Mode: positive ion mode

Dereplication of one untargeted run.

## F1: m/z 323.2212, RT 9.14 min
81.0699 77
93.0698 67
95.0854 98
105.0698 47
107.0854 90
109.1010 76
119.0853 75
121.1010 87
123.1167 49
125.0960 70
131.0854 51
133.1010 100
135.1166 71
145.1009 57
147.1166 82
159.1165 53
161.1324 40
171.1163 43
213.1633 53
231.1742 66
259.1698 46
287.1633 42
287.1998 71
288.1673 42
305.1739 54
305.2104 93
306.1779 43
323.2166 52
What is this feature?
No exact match. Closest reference: FA 18:2;O3 ([M+H-2H2O]+ 293.2111), shifted by +30.0106 (+CH2O). (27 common, 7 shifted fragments) That gives C19H31O4+. The formula is firmer than the structure.
Assigned peaks: 81.0699: C6H9+; 93.0698: C7H9+; 95.0854: C7H11+; 105.0698: C8H9+; 107.0854: C8H11+; 109.1010: C8H13+; 119.0853: C9H11+; 123.1167: C9H15+; 125.0960: C8H13O+; 131.0854: C10H11+; 135.1166: C10H15+; 147.1166: C11H15+; 161.1324: C12H17+; 171.1163: C13H15+; 287.1998: C19H27O2+ (2 H2O lost); 305.2104: C19H29O3+ (H2O lost)

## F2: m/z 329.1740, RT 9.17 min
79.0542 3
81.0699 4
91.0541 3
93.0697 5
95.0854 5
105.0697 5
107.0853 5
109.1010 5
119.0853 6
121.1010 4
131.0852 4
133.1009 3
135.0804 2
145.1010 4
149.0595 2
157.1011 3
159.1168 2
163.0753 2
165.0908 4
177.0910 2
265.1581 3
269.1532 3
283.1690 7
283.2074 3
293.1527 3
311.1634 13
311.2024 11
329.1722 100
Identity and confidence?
The ion is C20H25O4+.
Assigned peaks: 79.0542: C6H7+; 81.0699: C6H9+; 91.0541: C7H7+; 93.0697: C7H9+; 95.0854: C7H11+; 105.0697: C8H9+; 107.0853: C8H11+; 109.1010: C8H13+; 119.0853: C9H11+; 131.0852: C10H11+; 149.0595: C9H9O2+; 157.1011: C12H13+; 163.0753: C10H11O2+; 165.0908: C10H13O2+; 177.0910: C11H13O2+; 265.1581: C19H21O+ (CH2O2 + H2O lost); 269.1532: C18H21O2+ (C2H4O2 lost); 283.1690: C19H23O2+ (CH2O2 lost); 293.1527: C20H21O2+ (2 H2O lost); 311.1634: C20H23O3+ (H2O lost); 329.1722: precursor

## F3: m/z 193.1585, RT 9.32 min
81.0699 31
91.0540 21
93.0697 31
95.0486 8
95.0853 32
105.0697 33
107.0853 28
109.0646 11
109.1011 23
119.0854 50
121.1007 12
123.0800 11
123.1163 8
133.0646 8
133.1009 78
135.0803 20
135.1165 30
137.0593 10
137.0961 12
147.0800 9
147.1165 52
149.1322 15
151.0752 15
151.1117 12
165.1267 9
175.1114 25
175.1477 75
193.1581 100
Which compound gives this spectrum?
The ion is C13H21O+. Possibly formed in the source.
Assigned peaks: 81.0699: C6H9+; 91.0540: C7H7+; 93.0697: C7H9+; 95.0486: C6H7O+ (C7H14 lost); 95.0853: C7H11+ (C6H10O lost); 105.0697: C8H9+ (C5H12O lost); 107.0853: C8H11+ (C5H10O lost); 109.0646: C7H9O+ (C6H12 lost); 109.1011: C8H13+ (C5H8O lost); 119.0854: C9H11+ (C4H10O lost); 123.1163: C9H15+ (C4H6O lost); 135.1165: C10H15+ (C3H6O lost); 137.0961: C9H13O+ (C4H8 lost); 147.1165: C11H15+ (C2H6O lost); 149.1322: C11H17+ (C2H4O lost); 151.1117: C10H15O+ (C3H6 lost); 165.1267: C11H17O+ (C2H4 lost); 175.1477: C13H19+ (H2O lost); 193.1581: precursor

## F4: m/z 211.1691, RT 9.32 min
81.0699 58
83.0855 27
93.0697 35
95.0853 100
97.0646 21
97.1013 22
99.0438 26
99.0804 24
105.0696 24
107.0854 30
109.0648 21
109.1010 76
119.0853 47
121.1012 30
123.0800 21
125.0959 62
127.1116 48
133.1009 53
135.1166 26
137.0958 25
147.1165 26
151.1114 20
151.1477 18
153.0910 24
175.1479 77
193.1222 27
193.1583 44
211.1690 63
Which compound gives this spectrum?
C13H23O2+; most likely C13H22O2 as [M+H]+. No structure assigned.
Assigned peaks: 81.0699: C6H9+; 83.0855: C6H11+; 93.0697: C7H9+; 95.0853: C7H11+; 97.0646: C6H9O+; 97.1013: C7H13+; 99.0438: C5H7O2+; 99.0804: C6H11O+; 105.0696: C8H9+; 107.0854: C8H11+; 109.0648: C7H9O+; 109.1010: C8H13+; 125.0959: C8H13O+ (C5H10O lost); 127.1116: C8H15O+ (C5H8O lost); 135.1166: C10H15+ (C3H8O2 lost); 137.0958: C9H13O+ (C4H10O lost); 147.1165: C11H15+ (C2H8O2 lost); 151.1114: C10H15O+ (C3H8O lost); 151.1477: C11H19+ (C2H4O2 lost); 153.0910: C9H13O2+ (C4H10 lost); 175.1479: C13H19+ (2 H2O lost); 193.1583: C13H21O+ (H2O lost); 211.1690: precursor

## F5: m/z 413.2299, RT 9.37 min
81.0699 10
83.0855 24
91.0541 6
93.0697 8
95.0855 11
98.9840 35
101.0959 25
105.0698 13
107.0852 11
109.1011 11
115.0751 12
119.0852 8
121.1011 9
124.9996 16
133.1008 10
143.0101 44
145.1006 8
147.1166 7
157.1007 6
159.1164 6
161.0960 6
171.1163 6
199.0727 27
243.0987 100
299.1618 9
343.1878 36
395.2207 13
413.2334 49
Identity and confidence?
C18H38O8P+; most likely C18H37O8P as [M+H]+. No structure assigned. Class: Organic phosphoric acids and derivatives.
Assigned peaks: 81.0699: C6H9+; 83.0855: C6H11+; 91.0541: C7H7+; 93.0697: C7H9+; 95.0855: C7H11+; 98.9840: H4O4P+; 101.0959: C6H13O+; 105.0698: C8H9+; 107.0852: C8H11+; 109.1011: C8H13+; 115.0751: C6H11O2+; 119.0852: C9H11+; 124.9996: C2H6O4P+; 143.0101: C2H8O5P+; 147.1166: C11H15+; 157.1007: C12H13+; 161.0960: C11H13O+; 171.1163: C13H15+; 199.0727: C6H16O5P+; 243.0987: C8H20O6P+; 299.1618: C12H28O6P+; 343.1878: C14H32O7P+ (C4H6O lost); 413.2334: precursor

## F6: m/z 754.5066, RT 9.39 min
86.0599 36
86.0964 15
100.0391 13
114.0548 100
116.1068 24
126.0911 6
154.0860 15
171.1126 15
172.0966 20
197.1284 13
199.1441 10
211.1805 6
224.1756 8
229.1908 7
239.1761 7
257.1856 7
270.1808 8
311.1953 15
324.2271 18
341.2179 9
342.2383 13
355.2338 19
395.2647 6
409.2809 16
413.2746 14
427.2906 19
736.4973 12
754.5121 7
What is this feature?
C37H68N7O9+; most likely C37H67N7O9 as [M+H]+. No structure assigned.
Assigned peaks: 86.0599: C4H8NO+; 86.0964: C5H12N+; 100.0391: C4H6NO2+; 114.0548: C5H8NO2+; 116.1068: C6H14NO+; 126.0911: C7H12NO+; 154.0860: C8H12NO2+; 171.1126: C8H15N2O2+; 172.0966: C8H14NO3+; 197.1284: C10H17N2O2+; 199.1441: C10H19N2O2+; 211.1805: C12H23N2O+; 224.1756: C12H22N3O+; 229.1908: C12H25N2O2+; 257.1856: C13H25N2O3+; 270.1808: C13H24N3O3+; 311.1953: C16H27N2O4+; 324.2271: C17H30N3O3+; 341.2179: C16H29N4O4+; 355.2338: C17H31N4O4+; 395.2647: C20H35N4O4+; 409.2809: C21H37N4O4+; 736.4973: C37H66N7O8+ (H2O lost); 754.5121: precursor

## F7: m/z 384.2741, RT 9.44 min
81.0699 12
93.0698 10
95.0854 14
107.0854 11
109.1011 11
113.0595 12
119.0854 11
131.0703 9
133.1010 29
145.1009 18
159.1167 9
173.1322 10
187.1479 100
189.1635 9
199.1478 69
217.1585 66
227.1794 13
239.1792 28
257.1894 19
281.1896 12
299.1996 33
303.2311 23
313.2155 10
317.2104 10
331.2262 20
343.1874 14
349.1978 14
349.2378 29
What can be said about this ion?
C21H38NO5+; most likely C21H34O5 as [M+NH4]+. No structure assigned.
Assigned peaks: 81.0699: C6H9+; 93.0698: C7H9+; 95.0854: C7H11+; 107.0854: C8H11+; 109.1011: C8H13+; 113.0595: C6H9O2+; 119.0854: C9H11+; 131.0703: C6H11O3+; 173.1322: C13H17+; 187.1479: C14H19+; 189.1635: C14H21+; 199.1478: C15H19+; 239.1792: C18H23+; 257.1894: C18H25O+; 281.1896: C20H25O+; 299.1996: C20H27O2+ (CH11NO3 lost); 303.2311: C20H31O2+ (CH7NO3 lost); 313.2155: C21H29O2+ (H9NO3 lost); 317.2104: C20H29O3+ (CH9NO2 lost); 331.2262: C21H31O3+ (2 H2O + NH3 lost); 349.2378: C21H33O4+ (H2O + NH3 lost)

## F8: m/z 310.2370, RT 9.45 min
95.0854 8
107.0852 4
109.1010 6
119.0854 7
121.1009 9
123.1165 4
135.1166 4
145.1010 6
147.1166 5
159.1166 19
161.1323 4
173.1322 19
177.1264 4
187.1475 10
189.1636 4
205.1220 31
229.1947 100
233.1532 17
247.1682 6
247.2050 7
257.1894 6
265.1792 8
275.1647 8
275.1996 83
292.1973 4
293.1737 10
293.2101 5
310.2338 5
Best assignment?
The ion is C18H32NO3+.
Assigned peaks: 95.0854: C7H11+; 107.0852: C8H11+; 109.1010: C8H13+; 119.0854: C9H11+; 147.1166: C11H15+; 229.1947: C17H25+ (CH7NO3 lost); 233.1532: C15H21O2+ (C3H11NO lost); 247.1682: C16H23O2+ (C2H9NO lost); 247.2050: C17H27O+ (CH5NO2 lost); 257.1894: C18H25O+ (2 H2O + NH3 lost); 265.1792: C16H25O3+ (C2H7N lost); 275.1996: C18H27O2+ (H2O + NH3 lost); 293.2101: C18H29O3+ (NH3 lost); 310.2338: precursor

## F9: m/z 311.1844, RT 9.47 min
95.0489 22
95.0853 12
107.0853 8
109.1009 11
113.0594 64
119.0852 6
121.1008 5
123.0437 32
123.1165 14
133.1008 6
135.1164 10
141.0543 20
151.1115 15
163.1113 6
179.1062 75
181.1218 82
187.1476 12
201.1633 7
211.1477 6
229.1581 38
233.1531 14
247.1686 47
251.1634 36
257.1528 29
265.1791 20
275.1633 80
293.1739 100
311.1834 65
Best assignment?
The ion is C17H27O5+.
Assigned peaks: 95.0489: C6H7O+; 95.0853: C7H11+; 107.0853: C8H11+; 109.1009: C8H13+; 113.0594: C6H9O2+; 119.0852: C9H11+; 123.0437: C7H7O2+; 123.1165: C9H15+; 135.1164: C10H15+; 141.0543: C7H9O3+; 151.1115: C10H15O+; 163.1113: C11H15O+; 179.1062: C11H15O2+; 181.1218: C11H17O2+; 187.1476: C14H19+; 201.1633: C15H21+; 211.1477: C16H19+; 229.1581: C16H21O+ (CH6O4 lost); 233.1531: C15H21O2+ (C2H6O3 lost); 247.1686: C16H23O2+ (CH2O2 + H2O lost); 251.1634: C15H23O3+ (C2H4O2 lost); 257.1528: C17H21O2+ (3 H2O lost); 265.1791: C16H25O3+ (CH2O2 lost); 275.1633: C17H23O3+ (2 H2O lost); 293.1739: C17H25O4+ (H2O lost); 311.1834: precursor

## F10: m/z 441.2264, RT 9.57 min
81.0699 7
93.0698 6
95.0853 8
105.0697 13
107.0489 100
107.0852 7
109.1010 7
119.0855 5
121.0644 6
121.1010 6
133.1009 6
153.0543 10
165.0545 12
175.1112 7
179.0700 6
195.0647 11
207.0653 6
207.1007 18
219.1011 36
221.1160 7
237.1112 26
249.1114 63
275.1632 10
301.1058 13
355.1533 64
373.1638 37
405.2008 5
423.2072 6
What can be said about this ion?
C26H33O6+; most likely C26H32O6 as [M+H]+. No structure assigned.
Assigned peaks: 81.0699: C6H9+; 93.0698: C7H9+; 95.0853: C7H11+; 105.0697: C8H9+; 107.0489: C7H7O+; 107.0852: C8H11+; 109.1010: C8H13+; 119.0855: C9H11+; 121.0644: C8H9O+; 153.0543: C8H9O3+; 165.0545: C9H9O3+; 175.1112: C12H15O+; 179.0700: C10H11O3+; 195.0647: C10H11O4+; 207.0653: C11H11O4+; 207.1007: C12H15O3+; 219.1011: C13H15O3+; 221.1160: C13H17O3+; 237.1112: C13H17O4+; 249.1114: C14H17O4+; 275.1632: C17H23O3+; 301.1058: C17H17O5+; 355.1533: C21H23O5+ (C5H10O lost); 373.1638: C21H25O6+ (C5H8 lost)

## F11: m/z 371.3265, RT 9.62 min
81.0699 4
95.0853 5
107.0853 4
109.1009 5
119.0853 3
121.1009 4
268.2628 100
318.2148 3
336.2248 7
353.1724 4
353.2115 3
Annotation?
The ion is C21H43N2O3+.
Assigned peaks: 81.0699: C6H9+; 95.0853: C7H11+; 109.1009: C8H13+; 268.2628: C17H34NO+

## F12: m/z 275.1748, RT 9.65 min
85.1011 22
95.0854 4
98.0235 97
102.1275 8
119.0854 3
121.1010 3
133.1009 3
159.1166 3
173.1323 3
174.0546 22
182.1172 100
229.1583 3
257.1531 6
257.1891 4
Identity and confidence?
C16H23N2O2+; most likely C16H22N2O2 as [M+H]+. No structure assigned. Class: Benzene and substituted derivatives.
Assigned peaks: 85.1011: C6H13+; 98.0235: C4H4NO2+; 102.1275: C6H16N+; 174.0546: C10H8NO2+; 182.1172: C10H16NO2+ (C6H7N lost)

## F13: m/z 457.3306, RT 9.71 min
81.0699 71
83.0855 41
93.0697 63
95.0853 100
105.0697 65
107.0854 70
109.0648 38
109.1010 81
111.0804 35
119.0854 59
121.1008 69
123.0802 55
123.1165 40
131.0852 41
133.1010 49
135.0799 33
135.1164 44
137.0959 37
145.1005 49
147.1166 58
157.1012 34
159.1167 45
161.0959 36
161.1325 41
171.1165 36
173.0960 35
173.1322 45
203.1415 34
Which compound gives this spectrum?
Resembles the [M+H]+ spectrum of a known compound (CC(C(O)C=CC(C)(C)O)C1CCC2(C)C3C(=O)C=C4C(CCC(O)C4(C)C)C3(C)CCC12C, m/z 473.3625); the precursor differs by -CH4. (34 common, 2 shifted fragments) So [M+H]+ of C29H44O4. The scaffold is a hypothesis.
Assigned peaks: 81.0699: C6H9+; 83.0855: C6H11+; 93.0697: C7H9+; 95.0853: C7H11+; 105.0697: C8H9+; 107.0854: C8H11+; 109.0648: C7H9O+; 109.1010: C8H13+; 119.0854: C9H11+; 123.1165: C9H15+; 131.0852: C10H11+; 135.1164: C10H15+; 147.1166: C11H15+; 157.1012: C12H13+; 161.0959: C11H13O+; 161.1325: C12H17+; 171.1165: C13H15+; 173.0960: C12H13O+; 173.1322: C13H17+

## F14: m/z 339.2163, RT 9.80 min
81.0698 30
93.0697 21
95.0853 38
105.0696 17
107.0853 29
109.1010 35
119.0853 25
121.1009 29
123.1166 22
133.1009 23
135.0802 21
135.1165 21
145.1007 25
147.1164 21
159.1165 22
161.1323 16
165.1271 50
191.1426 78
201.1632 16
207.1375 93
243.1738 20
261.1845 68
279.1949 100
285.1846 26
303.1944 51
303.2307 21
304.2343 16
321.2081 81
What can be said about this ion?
The ion is C19H31O5+.
Assigned peaks: 81.0698: C6H9+; 93.0697: C7H9+; 95.0853: C7H11+; 105.0696: C8H9+; 107.0853: C8H11+; 109.1010: C8H13+; 119.0853: C9H11+; 123.1166: C9H15+; 135.1165: C10H15+; 147.1164: C11H15+; 161.1323: C12H17+; 165.1271: C11H17O+; 191.1426: C13H19O+; 201.1632: C15H21+; 207.1375: C13H19O2+; 243.1738: C17H23O+ (C2H8O4 lost); 261.1845: C17H25O2+ (C2H6O3 lost); 279.1949: C17H27O3+ (C2H4O2 lost); 285.1846: C19H25O2+ (3 H2O lost); 303.1944: C19H27O3+ (2 H2O lost)

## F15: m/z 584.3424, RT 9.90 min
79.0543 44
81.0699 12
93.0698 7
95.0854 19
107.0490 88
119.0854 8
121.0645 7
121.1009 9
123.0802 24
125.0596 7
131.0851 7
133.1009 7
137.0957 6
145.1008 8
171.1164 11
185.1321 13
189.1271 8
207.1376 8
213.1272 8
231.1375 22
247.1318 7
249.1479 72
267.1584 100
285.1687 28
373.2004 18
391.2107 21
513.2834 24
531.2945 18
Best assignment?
C30H50NO10+; most likely C30H46O10 as [M+NH4]+. No structure assigned.
Assigned peaks: 79.0543: C6H7+; 81.0699: C6H9+; 93.0698: C7H9+; 95.0854: C7H11+; 107.0490: C7H7O+; 119.0854: C9H11+; 121.0645: C8H9O+; 125.0596: C7H9O2+; 131.0851: C10H11+; 137.0957: C9H13O+; 171.1164: C13H15+; 185.1321: C14H17+; 189.1271: C13H17O+; 207.1376: C13H19O2+; 213.1272: C15H17O+; 231.1375: C15H19O2+; 247.1318: C15H19O3+; 249.1479: C15H21O3+; 267.1584: C15H23O4+; 285.1687: C15H25O5+; 391.2107: C22H31O6+; 513.2834: C30H41O7+ (H9NO3 lost); 531.2945: C30H43O8+ (2 H2O + NH3 lost)

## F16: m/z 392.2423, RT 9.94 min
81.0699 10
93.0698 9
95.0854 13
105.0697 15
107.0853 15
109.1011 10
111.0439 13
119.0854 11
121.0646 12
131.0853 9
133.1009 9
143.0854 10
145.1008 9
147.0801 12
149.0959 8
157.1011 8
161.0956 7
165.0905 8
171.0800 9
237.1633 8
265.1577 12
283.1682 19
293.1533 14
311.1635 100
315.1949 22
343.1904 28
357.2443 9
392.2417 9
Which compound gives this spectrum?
C22H34NO5+; most likely C22H30O5 as [M+NH4]+. No structure assigned.
Assigned peaks: 81.0699: C6H9+; 93.0698: C7H9+; 95.0854: C7H11+; 105.0697: C8H9+; 107.0853: C8H11+; 109.1011: C8H13+; 111.0439: C6H7O2+; 119.0854: C9H11+; 121.0646: C8H9O+; 131.0853: C10H11+; 143.0854: C11H11+; 147.0801: C10H11O+; 149.0959: C10H13O+; 157.1011: C12H13+; 161.0956: C11H13O+; 165.0905: C10H13O2+; 171.0800: C12H11O+; 265.1577: C19H21O+; 283.1682: C19H23O2+; 293.1533: C20H21O2+ (C2H13NO3 lost); 311.1635: C20H23O3+ (C2H11NO2 lost); 315.1949: C20H27O3+ (C2H7NO2 lost); 343.1904: C21H27O4+ (CH7NO lost); 392.2417: precursor

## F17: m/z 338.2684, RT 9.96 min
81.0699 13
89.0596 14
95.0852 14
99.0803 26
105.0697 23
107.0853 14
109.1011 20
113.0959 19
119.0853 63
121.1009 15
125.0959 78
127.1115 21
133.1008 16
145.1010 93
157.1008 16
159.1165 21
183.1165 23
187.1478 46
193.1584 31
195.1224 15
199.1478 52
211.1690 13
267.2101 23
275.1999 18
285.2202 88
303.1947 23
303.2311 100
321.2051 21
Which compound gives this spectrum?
C20H36NO3+; most likely C20H32O3 as [M+NH4]+. No structure assigned.
Assigned peaks: 81.0699: C6H9+; 95.0852: C7H11+; 99.0803: C6H11O+; 105.0697: C8H9+; 107.0853: C8H11+; 109.1011: C8H13+; 113.0959: C7H13O+; 119.0853: C9H11+; 125.0959: C8H13O+; 127.1115: C8H15O+; 157.1008: C12H13+; 183.1165: C14H15+; 193.1584: C13H21O+; 211.1690: C13H23O2+; 267.2101: C20H27+ (H9NO3 lost); 275.1999: C18H27O2+ (C2H9NO lost); 285.2202: C20H29O+ (2 H2O + NH3 lost); 303.2311: C20H31O2+ (H2O + NH3 lost)

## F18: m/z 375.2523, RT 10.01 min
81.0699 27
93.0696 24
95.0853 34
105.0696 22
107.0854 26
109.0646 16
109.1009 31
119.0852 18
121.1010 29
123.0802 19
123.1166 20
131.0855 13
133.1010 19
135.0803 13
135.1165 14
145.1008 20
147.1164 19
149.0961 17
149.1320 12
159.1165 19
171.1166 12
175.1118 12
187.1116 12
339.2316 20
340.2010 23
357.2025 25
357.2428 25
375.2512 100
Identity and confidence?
Tentative composition C23H35O4+. Another ion of the same compound would help confirm this.
Assigned peaks: 81.0699: C6H9+; 93.0696: C7H9+; 95.0853: C7H11+; 105.0696: C8H9+; 107.0854: C8H11+; 109.0646: C7H9O+; 109.1009: C8H13+; 119.0852: C9H11+; 123.1166: C9H15+; 131.0855: C10H11+; 135.1165: C10H15+; 147.1164: C11H15+; 149.0961: C10H13O+; 149.1320: C11H17+; 171.1166: C13H15+; 175.1118: C12H15O+; 187.1116: C13H15O+; 339.2316: C23H31O2+ (2 H2O lost); 357.2428: C23H33O3+ (H2O lost); 375.2512: precursor

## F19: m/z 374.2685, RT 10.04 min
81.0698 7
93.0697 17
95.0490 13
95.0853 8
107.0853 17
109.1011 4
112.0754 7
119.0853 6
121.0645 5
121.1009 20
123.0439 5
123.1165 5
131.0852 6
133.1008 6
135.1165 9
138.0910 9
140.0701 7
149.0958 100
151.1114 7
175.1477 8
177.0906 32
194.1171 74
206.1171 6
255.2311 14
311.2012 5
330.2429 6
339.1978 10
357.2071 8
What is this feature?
The ion is C23H36NO3+.
Assigned peaks: 81.0698: C6H9+; 93.0697: C7H9+; 95.0490: C6H7O+; 95.0853: C7H11+; 107.0853: C8H11+; 109.1011: C8H13+; 112.0754: C6H10NO+; 119.0853: C9H11+; 121.0645: C8H9O+; 123.0439: C7H7O2+; 123.1165: C9H15+; 131.0852: C10H11+; 135.1165: C10H15+; 138.0910: C8H12NO+; 140.0701: C7H10NO2+; 149.0958: C10H13O+; 151.1114: C10H15O+; 175.1477: C13H19+; 177.0906: C11H13O2+; 194.1171: C11H16NO2+; 206.1171: C12H16NO2+; 255.2311: C16H31O2+; 330.2429: C21H32NO2+ (C2H4O lost)

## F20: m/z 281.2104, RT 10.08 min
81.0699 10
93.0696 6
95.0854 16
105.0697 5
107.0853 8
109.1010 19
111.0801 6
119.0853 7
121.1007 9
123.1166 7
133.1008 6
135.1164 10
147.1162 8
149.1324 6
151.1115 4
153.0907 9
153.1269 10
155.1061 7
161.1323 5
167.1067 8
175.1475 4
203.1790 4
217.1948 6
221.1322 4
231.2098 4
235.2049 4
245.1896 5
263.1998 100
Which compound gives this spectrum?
The ion is C17H29O3+.
Assigned peaks: 81.0699: C6H9+; 93.0696: C7H9+; 95.0854: C7H11+; 105.0697: C8H9+; 107.0853: C8H11+; 109.1010: C8H13+; 111.0801: C7H11O+; 119.0853: C9H11+; 123.1166: C9H15+; 135.1164: C10H15+; 147.1162: C11H15+; 149.1324: C11H17+; 151.1115: C10H15O+; 153.0907: C9H13O2+; 153.1269: C10H17O+; 155.1061: C9H15O2+; 161.1323: C12H17+; 167.1067: C10H15O2+; 175.1475: C13H19+; 203.1790: C15H23+ (C2H6O3 lost); 217.1948: C16H25+ (CH2O2 + H2O lost); 235.2049: C16H27O+ (CH2O2 lost); 245.1896: C17H25O+ (2 H2O lost); 263.1998: C17H27O2+ (H2O lost)
